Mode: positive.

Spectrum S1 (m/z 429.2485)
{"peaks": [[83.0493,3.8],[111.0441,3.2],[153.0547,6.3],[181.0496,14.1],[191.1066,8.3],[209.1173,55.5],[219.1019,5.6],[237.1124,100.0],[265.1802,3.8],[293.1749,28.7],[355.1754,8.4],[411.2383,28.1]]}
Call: The ion is C22H37O8+. Retention 8.2 min.
Annotated peaks: m/z 411.2383 C22H35O7+ (loss of H2O) | m/z 355.1754 C18H27O7+ (loss of C4H10O) | m/z 293.1749 C17H25O4+ | m/z 237.1124 C13H17O4+ | m/z 219.1019 C13H15O3+ | m/z 209.1173 C12H17O3+ | m/z 191.1066 C12H15O2+ | m/z 181.0496 C9H9O4+ | m/z 153.0547 C8H9O3+

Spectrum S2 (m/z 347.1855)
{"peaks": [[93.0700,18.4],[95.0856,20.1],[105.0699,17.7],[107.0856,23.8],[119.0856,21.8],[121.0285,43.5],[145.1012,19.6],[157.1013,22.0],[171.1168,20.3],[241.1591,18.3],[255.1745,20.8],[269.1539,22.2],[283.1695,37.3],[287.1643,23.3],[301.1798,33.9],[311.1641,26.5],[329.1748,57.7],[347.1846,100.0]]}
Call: The ion is C20H27O5+. Retention 8.2 min.
Annotated peaks: m/z 347.1846 C20H27O5+ (precursor) | m/z 329.1748 C20H25O4+ (loss of H2O) | m/z 311.1641 C20H23O3+ (loss of 2 H2O) | m/z 301.1798 C19H25O3+ (loss of CH2O2) | m/z 287.1643 C18H23O3+ (loss of C2H4O2) | m/z 283.1695 C19H23O2+ (loss of CH2O2 + H2O) | m/z 269.1539 C18H21O2+ (loss of C2H6O3) | m/z 255.1745 C18H23O+ (loss of C2H4O4) | m/z 241.1591 C17H21O+ | m/z 171.1168 C13H15+ | m/z 157.1013 C12H13+ | m/z 121.0285 C7H5O2+ | m/z 119.0856 C9H11+ | m/z 107.0856 C8H11+ | m/z 105.0699 C8H9+ | m/z 95.0856 C7H11+ | m/z 93.0700 C7H9+

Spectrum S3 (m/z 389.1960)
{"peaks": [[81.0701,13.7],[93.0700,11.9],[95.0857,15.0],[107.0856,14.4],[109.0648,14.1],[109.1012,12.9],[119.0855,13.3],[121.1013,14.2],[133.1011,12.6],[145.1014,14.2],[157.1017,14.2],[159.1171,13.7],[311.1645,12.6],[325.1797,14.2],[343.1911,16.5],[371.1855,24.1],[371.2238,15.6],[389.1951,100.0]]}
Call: The ion is C22H29O6+. Retention 8.3 min.
Annotated peaks: m/z 389.1951 C22H29O6+ (precursor) | m/z 371.1855 C22H27O5+ (loss of H2O) | m/z 343.1911 C21H27O4+ (loss of CH2O2) | m/z 325.1797 C21H25O3+ (loss of CH2O2 + H2O) | m/z 311.1645 C20H23O3+ (loss of C2H6O3) | m/z 159.1171 C12H15+ | m/z 157.1017 C12H13+ | m/z 133.1011 C10H13+ | m/z 121.1013 C9H13+ | m/z 119.0855 C9H11+ | m/z 109.1012 C8H13+ | m/z 109.0648 C7H9O+ | m/z 107.0856 C8H11+ | m/z 95.0857 C7H11+ | m/z 93.0700 C7H9+ | m/z 81.0701 C6H9+

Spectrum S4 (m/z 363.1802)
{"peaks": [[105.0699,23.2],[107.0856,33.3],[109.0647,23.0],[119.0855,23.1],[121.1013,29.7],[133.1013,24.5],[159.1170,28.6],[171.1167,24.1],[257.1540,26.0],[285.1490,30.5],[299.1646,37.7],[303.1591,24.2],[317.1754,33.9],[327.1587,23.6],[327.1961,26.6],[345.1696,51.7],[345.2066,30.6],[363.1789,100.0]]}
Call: Likely formula C20H26O6 ([M+H]+, ion C20H27O6+). Retention 8.1 min.
Annotated peaks: m/z 363.1789 C20H27O6+ (precursor) | m/z 345.1696 C20H25O5+ (loss of H2O) | m/z 327.1587 C20H23O4+ (loss of 2 H2O) | m/z 317.1754 C19H25O4+ (loss of CH2O2) | m/z 303.1591 C18H23O4+ (loss of C2H4O2) | m/z 299.1646 C19H23O3+ (loss of CH2O2 + H2O) | m/z 285.1490 C18H21O3+ (loss of C2H6O3) | m/z 257.1540 C17H21O2+ | m/z 171.1167 C13H15+ | m/z 159.1170 C12H15+ | m/z 133.1013 C10H13+ | m/z 121.1013 C9H13+ | m/z 119.0855 C9H11+ | m/z 109.0647 C7H9O+ | m/z 107.0856 C8H11+ | m/z 105.0699 C8H9+

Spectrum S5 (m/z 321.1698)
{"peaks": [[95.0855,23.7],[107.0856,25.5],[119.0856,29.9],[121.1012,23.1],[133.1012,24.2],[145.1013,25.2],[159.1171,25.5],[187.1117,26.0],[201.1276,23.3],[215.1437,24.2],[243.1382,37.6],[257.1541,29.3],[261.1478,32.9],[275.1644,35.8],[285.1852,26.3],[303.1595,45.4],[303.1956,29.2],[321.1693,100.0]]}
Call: Likely formula C18H24O5 ([M+H]+, ion C18H25O5+). Retention 8.2 min.
Annotated peaks: m/z 321.1693 C18H25O5+ (precursor) | m/z 303.1595 C18H23O4+ (loss of H2O) | m/z 275.1644 C17H23O3+ (loss of CH2O2) | m/z 261.1478 C16H21O3+ (loss of C2H4O2) | m/z 257.1541 C17H21O2+ (loss of CH2O2 + H2O) | m/z 243.1382 C16H19O2+ (loss of C2H6O3) | m/z 215.1437 C15H19O+ | m/z 201.1276 C14H17O+ | m/z 187.1117 C13H15O+ | m/z 159.1171 C12H15+ | m/z 133.1012 C10H13+ | m/z 121.1012 C9H13+ | m/z 119.0856 C9H11+ | m/z 107.0856 C8H11+ | m/z 95.0855 C7H11+

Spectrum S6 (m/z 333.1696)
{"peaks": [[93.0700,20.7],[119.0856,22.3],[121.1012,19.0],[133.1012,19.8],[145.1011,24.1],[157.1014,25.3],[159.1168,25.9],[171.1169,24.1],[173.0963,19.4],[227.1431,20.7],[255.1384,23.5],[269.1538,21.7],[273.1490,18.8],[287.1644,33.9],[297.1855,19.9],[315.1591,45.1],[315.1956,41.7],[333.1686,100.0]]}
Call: The ion is C19H25O5+. Retention 8.2 min.
Annotated peaks: m/z 333.1686 C19H25O5+ (precursor) | m/z 315.1591 C19H23O4+ (loss of H2O) | m/z 287.1644 C18H23O3+ (loss of CH2O2) | m/z 273.1490 C17H21O3+ (loss of C2H4O2) | m/z 269.1538 C18H21O2+ (loss of CH2O2 + H2O) | m/z 255.1384 C17H19O2+ (loss of C2H6O3) | m/z 227.1431 C16H19O+ | m/z 173.0963 C12H13O+ | m/z 171.1169 C13H15+ | m/z 159.1168 C12H15+ | m/z 157.1014 C12H13+ | m/z 133.1012 C10H13+ | m/z 121.1012 C9H13+ | m/z 119.0856 C9H11+ | m/z 93.0700 C7H9+

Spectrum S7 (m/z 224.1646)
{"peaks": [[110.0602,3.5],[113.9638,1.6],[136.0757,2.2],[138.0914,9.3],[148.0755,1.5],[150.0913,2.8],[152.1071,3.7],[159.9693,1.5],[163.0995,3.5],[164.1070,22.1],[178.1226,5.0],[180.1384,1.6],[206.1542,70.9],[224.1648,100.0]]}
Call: Likely formula C13H21NO2 ([M+H]+, ion C13H22NO2+). Retention 8.2 min.
Annotated peaks: m/z 224.1648 C13H22NO2+ (precursor) | m/z 206.1542 C13H20NO+ (loss of H2O) | m/z 178.1226 C11H16NO+ (loss of C2H6O) | m/z 164.1070 C10H14NO+ (loss of C3H8O) | m/z 152.1071 C9H14NO+ (loss of C4H8O) | m/z 138.0914 C8H12NO+ (loss of C5H10O) | m/z 110.0602 C6H8NO+

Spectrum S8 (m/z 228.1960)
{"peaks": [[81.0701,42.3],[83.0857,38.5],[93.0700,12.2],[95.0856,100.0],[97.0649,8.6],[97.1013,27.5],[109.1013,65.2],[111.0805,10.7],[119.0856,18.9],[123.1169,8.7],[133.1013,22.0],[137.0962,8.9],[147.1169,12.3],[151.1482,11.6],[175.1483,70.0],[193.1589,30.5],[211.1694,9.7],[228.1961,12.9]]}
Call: The ion is C13H26NO2+. Retention 8.2 min.
Annotated peaks: m/z 228.1961 C13H26NO2+ (precursor) | m/z 211.1694 C13H23O2+ (loss of NH3) | m/z 193.1589 C13H21O+ (loss of H2O + NH3) | m/z 175.1483 C13H19+ (loss of 2 H2O + NH3) | m/z 151.1482 C11H19+ (loss of C2H7NO2) | m/z 147.1169 C11H15+ (loss of C2H11NO2) | m/z 133.1013 C10H13+ (loss of C3H13NO2) | m/z 123.1169 C9H15+ | m/z 119.0856 C9H11+ | m/z 111.0805 C7H11O+ | m/z 109.1013 C8H13+ | m/z 97.1013 C7H13+ | m/z 97.0649 C6H9O+ | m/z 95.0856 C7H11+ | m/z 93.0700 C7H9+ | m/z 83.0857 C6H11+ | m/z 81.0701 C6H9+

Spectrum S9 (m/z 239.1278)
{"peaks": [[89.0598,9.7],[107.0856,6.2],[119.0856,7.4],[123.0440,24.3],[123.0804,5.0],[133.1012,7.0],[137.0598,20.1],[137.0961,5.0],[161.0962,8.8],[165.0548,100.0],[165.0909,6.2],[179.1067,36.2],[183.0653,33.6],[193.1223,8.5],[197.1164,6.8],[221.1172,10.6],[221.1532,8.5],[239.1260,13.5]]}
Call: Likely formula C13H18O4 ([M+H]+, ion C13H19O4+). Retention 8.2 min.
Annotated peaks: m/z 239.1260 C13H19O4+ (precursor) | m/z 221.1172 C13H17O3+ (loss of H2O) | m/z 197.1164 C11H17O3+ (loss of C2H2O) | m/z 193.1223 C12H17O2+ (loss of CH2O2) | m/z 183.0653 C9H11O4+ (loss of C4H8) | m/z 179.1067 C11H15O2+ (loss of C2H4O2) | m/z 165.0909 C10H13O2+ (loss of C3H6O2) | m/z 165.0548 C9H9O3+ (loss of C4H10O) | m/z 161.0962 C11H13O+ (loss of C2H6O3) | m/z 137.0961 C9H13O+ | m/z 137.0598 C8H9O2+ | m/z 133.1012 C10H13+ | m/z 123.0804 C8H11O+ | m/z 123.0440 C7H7O2+ | m/z 119.0856 C9H11+ | m/z 107.0856 C8H11+ | m/z 89.0598 C4H9O2+

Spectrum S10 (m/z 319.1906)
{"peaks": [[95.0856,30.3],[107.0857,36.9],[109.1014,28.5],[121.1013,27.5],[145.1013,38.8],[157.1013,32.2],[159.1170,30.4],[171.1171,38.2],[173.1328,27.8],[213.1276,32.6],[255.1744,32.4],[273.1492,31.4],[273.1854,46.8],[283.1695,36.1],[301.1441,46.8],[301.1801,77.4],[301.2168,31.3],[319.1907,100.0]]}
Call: The ion is C19H27O4+. Retention 8.3 min.
Annotated peaks: m/z 319.1907 C19H27O4+ (precursor) | m/z 301.1801 C19H25O3+ (loss of H2O) | m/z 283.1695 C19H23O2+ (loss of 2 H2O) | m/z 273.1854 C18H25O2+ (loss of CH2O2) | m/z 273.1492 C17H21O3+ (loss of C2H6O) | m/z 255.1744 C18H23O+ (loss of CH2O2 + H2O) | m/z 213.1276 C15H17O+ | m/z 173.1328 C13H17+ | m/z 171.1171 C13H15+ | m/z 159.1170 C12H15+ | m/z 157.1013 C12H13+ | m/z 121.1013 C9H13+ | m/z 109.1014 C8H13+ | m/z 107.0857 C8H11+ | m/z 95.0856 C7H11+

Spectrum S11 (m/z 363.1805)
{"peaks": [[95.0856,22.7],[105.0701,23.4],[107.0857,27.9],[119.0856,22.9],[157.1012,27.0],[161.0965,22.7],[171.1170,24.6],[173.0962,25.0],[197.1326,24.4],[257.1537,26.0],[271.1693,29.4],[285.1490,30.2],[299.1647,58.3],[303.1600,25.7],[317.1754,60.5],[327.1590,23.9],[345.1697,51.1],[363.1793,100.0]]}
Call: Likely formula C20H26O6 ([M+H]+, ion C20H27O6+). Retention 8.2 min.
Annotated peaks: m/z 363.1793 C20H27O6+ (precursor) | m/z 345.1697 C20H25O5+ (loss of H2O) | m/z 327.1590 C20H23O4+ (loss of 2 H2O) | m/z 317.1754 C19H25O4+ (loss of CH2O2) | m/z 303.1600 C18H23O4+ (loss of C2H4O2) | m/z 299.1647 C19H23O3+ (loss of CH2O2 + H2O) | m/z 285.1490 C18H21O3+ (loss of C2H6O3) | m/z 271.1693 C18H23O2+ (loss of C2H4O4) | m/z 257.1537 C17H21O2+ | m/z 197.1326 C15H17+ | m/z 173.0962 C12H13O+ | m/z 171.1170 C13H15+ | m/z 161.0965 C11H13O+ | m/z 157.1012 C12H13+ | m/z 119.0856 C9H11+ | m/z 107.0857 C8H11+ | m/z 105.0701 C8H9+ | m/z 95.0856 C7H11+

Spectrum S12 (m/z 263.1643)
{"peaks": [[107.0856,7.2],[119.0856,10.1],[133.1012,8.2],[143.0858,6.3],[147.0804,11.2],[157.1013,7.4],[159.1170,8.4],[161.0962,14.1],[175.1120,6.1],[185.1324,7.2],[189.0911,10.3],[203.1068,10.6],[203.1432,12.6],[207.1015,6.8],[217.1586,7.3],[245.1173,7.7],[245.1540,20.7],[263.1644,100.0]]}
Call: The ion is C16H23O3+. Retention 8.2 min.
Annotated peaks: m/z 263.1644 C16H23O3+ (precursor) | m/z 245.1540 C16H21O2+ (loss of H2O) | m/z 217.1586 C15H21O+ (loss of CH2O2) | m/z 207.1015 C12H15O3+ (loss of C4H8) | m/z 203.1432 C14H19O+ (loss of C2H4O2) | m/z 203.1068 C13H15O2+ (loss of C3H8O) | m/z 189.0911 C12H13O2+ (loss of C4H10O) | m/z 185.1324 C14H17+ (loss of C2H6O3) | m/z 175.1120 C12H15O+ (loss of C4H8O2) | m/z 161.0962 C11H13O+ | m/z 159.1170 C12H15+ | m/z 157.1013 C12H13+ | m/z 147.0804 C10H11O+ | m/z 143.0858 C11H11+ | m/z 133.1012 C10H13+ | m/z 119.0856 C9H11+ | m/z 107.0856 C8H11+

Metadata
Source given for the study: environmental samples
MS platform: Q Exactive
Preparation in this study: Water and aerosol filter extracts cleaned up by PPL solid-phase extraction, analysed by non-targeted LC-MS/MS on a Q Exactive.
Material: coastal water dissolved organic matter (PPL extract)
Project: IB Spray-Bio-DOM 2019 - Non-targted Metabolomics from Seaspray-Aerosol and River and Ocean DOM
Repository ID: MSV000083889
